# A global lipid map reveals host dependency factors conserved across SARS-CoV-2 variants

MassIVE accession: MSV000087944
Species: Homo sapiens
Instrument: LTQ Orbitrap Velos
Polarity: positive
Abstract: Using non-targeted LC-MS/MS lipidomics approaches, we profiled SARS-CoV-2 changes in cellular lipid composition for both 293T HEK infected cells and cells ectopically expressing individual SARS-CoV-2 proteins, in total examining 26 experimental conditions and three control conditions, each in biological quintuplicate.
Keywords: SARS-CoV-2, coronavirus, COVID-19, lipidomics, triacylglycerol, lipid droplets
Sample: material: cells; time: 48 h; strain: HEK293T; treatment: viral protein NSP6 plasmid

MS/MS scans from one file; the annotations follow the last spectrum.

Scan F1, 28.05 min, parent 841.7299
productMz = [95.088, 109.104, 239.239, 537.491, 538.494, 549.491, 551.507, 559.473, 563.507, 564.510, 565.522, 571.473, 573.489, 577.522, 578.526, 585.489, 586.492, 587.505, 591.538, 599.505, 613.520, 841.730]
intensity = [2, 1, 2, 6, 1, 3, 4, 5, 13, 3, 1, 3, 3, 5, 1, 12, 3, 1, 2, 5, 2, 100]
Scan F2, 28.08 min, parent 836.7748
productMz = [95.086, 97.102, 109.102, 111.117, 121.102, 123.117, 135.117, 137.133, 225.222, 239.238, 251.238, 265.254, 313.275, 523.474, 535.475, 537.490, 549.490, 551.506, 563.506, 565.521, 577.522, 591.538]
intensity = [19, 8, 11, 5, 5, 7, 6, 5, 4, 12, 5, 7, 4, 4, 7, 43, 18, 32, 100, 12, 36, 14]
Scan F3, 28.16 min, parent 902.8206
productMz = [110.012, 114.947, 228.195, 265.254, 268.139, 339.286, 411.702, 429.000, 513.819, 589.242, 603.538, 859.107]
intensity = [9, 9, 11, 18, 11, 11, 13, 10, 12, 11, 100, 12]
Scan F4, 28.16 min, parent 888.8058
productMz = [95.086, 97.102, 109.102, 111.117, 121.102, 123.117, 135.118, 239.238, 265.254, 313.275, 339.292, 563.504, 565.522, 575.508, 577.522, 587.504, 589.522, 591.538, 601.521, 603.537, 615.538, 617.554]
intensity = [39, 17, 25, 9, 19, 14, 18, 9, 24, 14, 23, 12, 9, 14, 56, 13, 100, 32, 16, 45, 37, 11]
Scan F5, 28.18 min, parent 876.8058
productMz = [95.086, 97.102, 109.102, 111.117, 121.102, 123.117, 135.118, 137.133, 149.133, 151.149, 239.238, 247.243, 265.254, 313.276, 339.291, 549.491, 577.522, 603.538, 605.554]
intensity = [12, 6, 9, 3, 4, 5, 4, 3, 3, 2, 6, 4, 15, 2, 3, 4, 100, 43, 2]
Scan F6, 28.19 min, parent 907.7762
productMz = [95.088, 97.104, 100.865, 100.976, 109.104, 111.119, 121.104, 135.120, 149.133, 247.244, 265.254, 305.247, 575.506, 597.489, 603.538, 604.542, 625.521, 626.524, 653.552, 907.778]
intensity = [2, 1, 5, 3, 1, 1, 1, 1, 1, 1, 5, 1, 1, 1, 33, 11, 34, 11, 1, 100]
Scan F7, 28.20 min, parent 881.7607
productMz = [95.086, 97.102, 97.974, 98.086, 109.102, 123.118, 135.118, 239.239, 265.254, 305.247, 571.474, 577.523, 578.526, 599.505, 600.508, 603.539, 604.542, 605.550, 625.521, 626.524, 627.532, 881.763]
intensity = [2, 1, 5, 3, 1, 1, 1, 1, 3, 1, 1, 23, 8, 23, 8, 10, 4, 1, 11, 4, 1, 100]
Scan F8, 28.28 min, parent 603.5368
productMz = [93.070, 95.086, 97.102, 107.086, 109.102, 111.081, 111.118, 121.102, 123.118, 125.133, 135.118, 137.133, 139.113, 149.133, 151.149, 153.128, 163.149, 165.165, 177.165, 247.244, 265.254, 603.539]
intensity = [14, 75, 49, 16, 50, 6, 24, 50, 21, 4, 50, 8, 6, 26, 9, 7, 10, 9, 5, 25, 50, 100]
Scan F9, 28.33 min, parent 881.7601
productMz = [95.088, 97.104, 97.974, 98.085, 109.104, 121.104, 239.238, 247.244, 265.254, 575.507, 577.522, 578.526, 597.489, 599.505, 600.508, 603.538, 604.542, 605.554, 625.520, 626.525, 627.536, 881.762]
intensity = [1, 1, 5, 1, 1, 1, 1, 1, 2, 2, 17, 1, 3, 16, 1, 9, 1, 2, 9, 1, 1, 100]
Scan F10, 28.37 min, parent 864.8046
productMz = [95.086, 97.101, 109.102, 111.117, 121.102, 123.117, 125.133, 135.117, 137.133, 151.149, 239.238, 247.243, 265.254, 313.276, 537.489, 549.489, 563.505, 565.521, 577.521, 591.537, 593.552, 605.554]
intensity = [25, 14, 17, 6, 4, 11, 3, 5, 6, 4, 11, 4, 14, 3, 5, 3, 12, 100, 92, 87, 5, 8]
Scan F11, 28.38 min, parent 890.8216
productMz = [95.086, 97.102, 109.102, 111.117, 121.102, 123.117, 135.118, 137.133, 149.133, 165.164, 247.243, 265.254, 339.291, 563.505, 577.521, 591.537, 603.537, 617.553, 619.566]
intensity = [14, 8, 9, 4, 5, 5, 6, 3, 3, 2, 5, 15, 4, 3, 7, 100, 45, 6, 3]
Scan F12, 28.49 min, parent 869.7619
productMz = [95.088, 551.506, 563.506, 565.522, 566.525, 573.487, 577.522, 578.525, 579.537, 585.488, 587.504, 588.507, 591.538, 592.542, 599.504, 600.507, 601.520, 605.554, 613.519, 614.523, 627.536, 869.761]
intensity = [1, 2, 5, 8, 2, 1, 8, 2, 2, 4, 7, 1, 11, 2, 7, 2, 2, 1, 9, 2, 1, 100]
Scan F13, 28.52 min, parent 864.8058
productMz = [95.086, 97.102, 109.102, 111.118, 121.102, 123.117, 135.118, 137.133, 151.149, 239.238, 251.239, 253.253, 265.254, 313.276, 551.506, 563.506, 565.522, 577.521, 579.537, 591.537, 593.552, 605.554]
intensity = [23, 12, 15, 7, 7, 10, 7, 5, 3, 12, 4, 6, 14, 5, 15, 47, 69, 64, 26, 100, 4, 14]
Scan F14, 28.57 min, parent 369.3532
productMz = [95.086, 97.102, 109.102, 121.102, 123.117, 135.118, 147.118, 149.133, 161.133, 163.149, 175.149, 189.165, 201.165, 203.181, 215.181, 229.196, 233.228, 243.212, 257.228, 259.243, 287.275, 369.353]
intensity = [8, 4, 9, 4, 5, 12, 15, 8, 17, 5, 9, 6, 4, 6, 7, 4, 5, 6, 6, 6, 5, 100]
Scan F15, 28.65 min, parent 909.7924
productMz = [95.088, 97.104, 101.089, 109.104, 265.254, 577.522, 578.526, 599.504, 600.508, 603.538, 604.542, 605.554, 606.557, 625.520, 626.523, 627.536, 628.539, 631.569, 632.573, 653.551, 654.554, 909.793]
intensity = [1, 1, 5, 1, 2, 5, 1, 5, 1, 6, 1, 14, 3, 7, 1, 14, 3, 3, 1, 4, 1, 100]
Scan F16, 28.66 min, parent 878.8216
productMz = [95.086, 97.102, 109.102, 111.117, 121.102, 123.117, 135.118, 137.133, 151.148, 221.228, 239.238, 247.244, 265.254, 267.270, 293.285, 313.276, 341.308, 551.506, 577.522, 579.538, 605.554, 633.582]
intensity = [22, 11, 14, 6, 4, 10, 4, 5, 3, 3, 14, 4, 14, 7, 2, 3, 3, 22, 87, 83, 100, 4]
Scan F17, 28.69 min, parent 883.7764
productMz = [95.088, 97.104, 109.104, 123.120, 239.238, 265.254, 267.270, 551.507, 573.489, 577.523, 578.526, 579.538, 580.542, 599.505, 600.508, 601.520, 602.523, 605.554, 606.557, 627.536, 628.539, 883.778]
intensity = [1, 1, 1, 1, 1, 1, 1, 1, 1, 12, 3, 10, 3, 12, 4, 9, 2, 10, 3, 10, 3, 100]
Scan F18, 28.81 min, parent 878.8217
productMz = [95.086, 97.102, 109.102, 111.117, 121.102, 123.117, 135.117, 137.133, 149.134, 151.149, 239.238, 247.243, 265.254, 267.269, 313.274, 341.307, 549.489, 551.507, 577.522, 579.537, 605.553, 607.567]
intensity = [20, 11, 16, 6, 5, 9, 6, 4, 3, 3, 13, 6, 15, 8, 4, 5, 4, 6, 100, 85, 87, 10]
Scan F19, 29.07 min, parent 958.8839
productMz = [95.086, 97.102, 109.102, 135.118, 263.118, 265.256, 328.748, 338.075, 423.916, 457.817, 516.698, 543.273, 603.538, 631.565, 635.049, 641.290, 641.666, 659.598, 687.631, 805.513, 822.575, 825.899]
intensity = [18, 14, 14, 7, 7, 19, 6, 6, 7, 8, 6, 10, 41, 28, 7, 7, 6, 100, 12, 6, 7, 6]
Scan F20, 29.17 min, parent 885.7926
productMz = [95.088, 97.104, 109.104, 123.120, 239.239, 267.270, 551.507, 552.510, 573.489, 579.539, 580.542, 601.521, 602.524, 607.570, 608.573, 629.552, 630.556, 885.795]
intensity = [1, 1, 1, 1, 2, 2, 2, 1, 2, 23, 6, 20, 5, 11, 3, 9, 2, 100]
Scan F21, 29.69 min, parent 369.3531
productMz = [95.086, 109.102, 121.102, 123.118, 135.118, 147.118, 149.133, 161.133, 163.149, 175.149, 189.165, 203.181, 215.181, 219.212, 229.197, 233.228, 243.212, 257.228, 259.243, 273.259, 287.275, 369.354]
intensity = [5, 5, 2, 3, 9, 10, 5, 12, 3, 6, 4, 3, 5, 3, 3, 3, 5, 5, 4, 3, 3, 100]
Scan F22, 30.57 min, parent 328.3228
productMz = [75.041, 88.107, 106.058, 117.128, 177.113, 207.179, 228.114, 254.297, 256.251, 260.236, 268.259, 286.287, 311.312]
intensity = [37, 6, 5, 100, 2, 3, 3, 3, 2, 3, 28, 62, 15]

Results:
F1 (841.7299): C52H98NaO6+; most likely C52H98O6 as [M+Na]+. No structure assigned. (p = 0.94)
F2 (836.7748): Lipid: TG 49:1 (C52H98O6, [M+NH4]+). Only the total of carbons and double bonds is known.
F3 (902.8206): triacylglycerol; TG 54:3; C57H104O6; [M+NH4]+.
F4 (888.8058): [M+NH4]+ of TG 53:3, C56H102O6 (rule-based lipid annotation).
F5 (876.8058): [M+NH4]+ of TG 52:2, C55H102O6 (rule-based lipid annotation).
F6 (907.7762): Tentative: TG 54:3 (C57H104O6, [M+Na]+). Belongs to triacylglycerol.
F7 (881.7607): C55H102NaO6+; most likely C55H102O6 as [M+Na]+. No structure assigned. Class: Glycerolipids. (p = 0.94)
F8 (603.5368): Composition C39H71O4+; not identified further. Class: Glycerolipids.
F9 (881.7601): C55H102NaO6+; most likely C55H102O6 as [M+Na]+. No structure assigned. Class: Glycerolipids.
F10 (864.8046): Level 3: TG 51:1 | C54H102O6 | [M+NH4]+.
F11 (890.8216): triacylglycerol; TG 53:2; C56H104O6; [M+NH4]+.
F12 (869.7619): C54H102NaO6+; most likely C54H102O6 as [M+Na]+. No structure assigned. Class: Glycerolipids.
F13 (864.8058): Level 3: TG 51:1 | C54H102O6 | [M+NH4]+.
F14 (369.3532): Composition C27H45+; not identified further. Class: Steroids and steroid derivatives.
F15 (909.7924): C57H106NaO6+; most likely C57H106O6 as [M+Na]+. No structure assigned. Class: Glycerolipids.
F16 (878.8216): Lipid: TG 52:1 (C55H104O6, [M+NH4]+). Sum composition; the individual chains are not resolved.
F17 (883.7764): C55H104NaO6+; most likely C55H104O6 as [M+Na]+. No structure assigned.
F18 (878.8217): Lipid: TG 52:1 (C55H104O6, [M+NH4]+).
F19 (958.8839): Level 3: TG 58:3 | C61H112O6 | [M+NH4]+.
F20 (885.7926): C55H106NaO6+; most likely C55H106O6 as [M+Na]+. No structure assigned.
F21 (369.3531): Composition C27H45+; not identified further. Class: Steroids and steroid derivatives. (p = 1.00)
F22 (328.3228): Composition C20H42NO2+; not identified further.
